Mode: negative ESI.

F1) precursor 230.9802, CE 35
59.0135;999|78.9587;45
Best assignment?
Unassigned. Eluted at 14.1 min.

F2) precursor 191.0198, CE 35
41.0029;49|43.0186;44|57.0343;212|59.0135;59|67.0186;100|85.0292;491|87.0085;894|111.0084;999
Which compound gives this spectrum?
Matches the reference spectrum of Citric acid. Formula C6H8O7, ion [M-H]-, structure OC(CC(=O)O)(CC(=O)O)C(=O)O. Compound class: Organic acids and derivatives > Carboxylic acids and derivatives. Eluted at 14.1 min.
Peak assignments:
- 111.0084 C5H3O3- (loss of CH4O4)
- 87.0085 C3H3O3- (loss of C3H4O4)
- 85.0292 C4H5O2- (loss of C2H2O5)
- 67.0186 C4H3O- (loss of C2H4O6)
- 59.0135 C2H3O2- acetate or sugar cross-ring ion
- 57.0343 C3H5O- (loss of C3H2O6)
- 43.0186 C2H3O- (loss of C4H4O6)
- 41.0029 C2HO- (loss of C4H6O6)

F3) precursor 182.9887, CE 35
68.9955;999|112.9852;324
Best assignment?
Composition C3HF6O2-; not identified further. Class: Organooxygen compounds. Eluted at 14.1 min.
Peak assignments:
- 112.9852 C2F3O2- (loss of CHF3)
- 68.9955 CF3- (loss of C2HF3O2)

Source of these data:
Sample origin: Homo sapiens
Acquired on: Thermo Orbitrap Fusion Lumos Tribrid
Study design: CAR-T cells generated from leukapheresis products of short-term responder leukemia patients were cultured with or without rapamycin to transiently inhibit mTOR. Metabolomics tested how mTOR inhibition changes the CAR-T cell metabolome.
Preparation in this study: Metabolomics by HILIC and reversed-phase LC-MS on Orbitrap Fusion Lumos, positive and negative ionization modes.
Material: CAR-T cells
Health: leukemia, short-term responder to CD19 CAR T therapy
Method: HILIC negative mode
Treatment: rapamycin (mTOR inhibitor)
Dataset: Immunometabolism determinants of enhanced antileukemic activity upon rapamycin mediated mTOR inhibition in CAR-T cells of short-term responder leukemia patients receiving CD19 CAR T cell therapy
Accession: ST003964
